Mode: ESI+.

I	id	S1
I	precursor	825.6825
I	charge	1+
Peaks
    (184.0734 : 100) = C5H15NO4P+
    (185.0762 : 10)
    (264.2687 : 13) = C18H34N+
    (612.6078 : 6) = C42H78NO+
    (630.6176 : 18) = C42H80NO2+
    (792.6697 : 38)
    (810.6017 : 71)
Interpretation: Level 4: C48H94N2O6P+. Retention time: 479 s.

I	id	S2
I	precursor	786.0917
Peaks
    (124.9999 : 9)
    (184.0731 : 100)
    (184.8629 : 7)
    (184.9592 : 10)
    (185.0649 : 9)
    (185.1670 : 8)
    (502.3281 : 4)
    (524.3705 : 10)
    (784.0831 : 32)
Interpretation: No confident match or formula. Retention time: 420 s.

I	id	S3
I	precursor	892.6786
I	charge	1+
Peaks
    (184.0725 : 16) = C5H15NO4P+
    (810.6035 : 6) = C46H85NO8P+ (C6H10 lost)
    (834.6038 : 5) = C48H85NO8P+ (C4H10 lost)
    (834.6885 : 1)
    (876.6846 : 18)
    (892.6799 : 100) = precursor
Interpretation: [M+H]+ of PC 44:5, C52H94NO8P (rule-based lipid annotation). Only the total of carbons and double bonds is known. Retention time: 490 s.

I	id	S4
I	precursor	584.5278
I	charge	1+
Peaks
    (285.2426 : 20) = C17H33O3+
    (311.2581 : 41) = C19H35O3+
    (313.2735 : 44) = C19H37O3+
    (339.2907 : 23) = C21H39O3+
    (549.4887 : 100) = C35H65O4+ (H2O + NH3 lost)
    (567.5013 : 9) = C35H67O5+ (NH3 lost)
    (584.5263 : 36) = precursor
Interpretation: Level 3: DG 32:1 | C35H66O5 | [M+NH4]+. Only the total of carbons and double bonds is known. Retention time: 450 s.

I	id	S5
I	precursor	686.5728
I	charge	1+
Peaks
    (315.2685 : 11) = C22H35O+
    (337.2740 : 37) = C21H37O3+
    (339.2892 : 14) = C21H39O3+
    (387.2868 : 7)
    (389.3058 : 21) = C25H41O3+
    (429.3712 : 27) = C29H49O2+
    (577.4951 : 5) = C40H65O2+
    (651.5353 : 28) = C43H71O4+ (H2O + NH3 lost)
    (669.5461 : 53) = C43H73O5+ (NH3 lost)
    (686.5722 : 100) = precursor
Interpretation: Lipid: DG 40:6 (C43H72O5, [M+NH4]+). Retention time: 463 s.

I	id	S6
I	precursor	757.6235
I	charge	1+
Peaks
    (184.0735 : 53) = C5H15NO4P+
    (744.5916 : 43)
    (757.6232 : 100) = precursor
Interpretation: Likely formula C43H85N2O6P ([M+H]+, ion C43H86N2O6P+). Likely class: Sphingolipids. (p = 1.00). Retention time: 405 s.

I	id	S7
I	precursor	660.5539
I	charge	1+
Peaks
    (289.2533 : 5) = C20H33O+
    (311.2591 : 8) = C19H35O3+
    (337.2741 : 54) = C21H37O3+
    (339.2889 : 8) = C21H39O3+
    (361.2765 : 3)
    (363.2903 : 34) = C23H39O3+
    (389.3050 : 5) = C25H41O3+
    (625.5205 : 59) = C41H69O4+ (H2O + NH3 lost)
    (643.5299 : 77) = C41H71O5+ (NH3 lost)
    (660.5557 : 100) = precursor
Interpretation: Lipid: DG 18:2_20:3 (C41H70O5, [M+NH4]+). Chain lengths come from the fragments; sn-positions and double-bond positions are open. Retention time: 453 s.

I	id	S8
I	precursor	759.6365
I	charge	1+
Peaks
    (184.0739 : 46) = C5H15NO4P+
    (747.6112 : 16)
    (759.6340 : 100) = precursor
Interpretation: Fragments are those of a sphingomyelin. Mass fits SM 38:1;O2, C43H87N2O6P, as [M+H]+. Only the total of carbons and double bonds is known. Retention time: 432 s.

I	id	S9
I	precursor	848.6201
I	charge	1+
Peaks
    (184.0733 : 52) = C5H15NO4P+
    (836.6157 : 64)
    (837.6193 : 4)
    (848.6187 : 100) = precursor
Interpretation: Ion formula C49H87NO8P+; adduct and structure open. Likely class: Glycerophospholipids. (p = 0.91). Retention time: 432 s.

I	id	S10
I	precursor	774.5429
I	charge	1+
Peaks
    (184.0725 : 100) = C5H15NO4P+
    (185.0759 : 28)
    (186.0774 : 14)
    (385.2736 : 60)
    (390.2758 : 29) = C20H41NO4P+
    (633.5236 : 18) = C43H69O3+
    (760.5884 : 5)
    (763.5925 : 98)
    (764.5952 : 40)
    (772.5826 : 4)
Interpretation: Ion formula C45H77NO7P+; adduct and structure open. (p = 0.93). Retention time: 403 s.

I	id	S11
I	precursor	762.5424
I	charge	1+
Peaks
    (124.9998 : 4) = C2H6O4P+
    (184.0732 : 100) = C5H15NO4P+
    (185.0760 : 40)
    (186.0777 : 20)
    (758.5704 : 5)
    (760.1509 : 9)
Interpretation: [M+H]+ of PC O-36:7, C44H76NO7P (rule-based lipid annotation). Retention time: 408 s.

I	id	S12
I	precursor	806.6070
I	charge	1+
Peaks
    (184.0732 : 25) = C5H15NO4P+
    (361.2733 : 14) = C23H37O3+
    (387.2900 : 5) = C25H39O3+
    (446.3396 : 12) = C24H49NO4P+
    (665.5861 : 100) = C45H77O3+
    (790.6313 : 62)
Interpretation: Ion formula C47H85NO7P+; adduct and structure open. Likely class: Glycerophospholipids. (p = 0.92). Retention time: 474 s.

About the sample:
Sample origin: Mus musculus
Sample metadata: material: plasma; time: 10 months; treatment: maternal Western diet plus BPA
Data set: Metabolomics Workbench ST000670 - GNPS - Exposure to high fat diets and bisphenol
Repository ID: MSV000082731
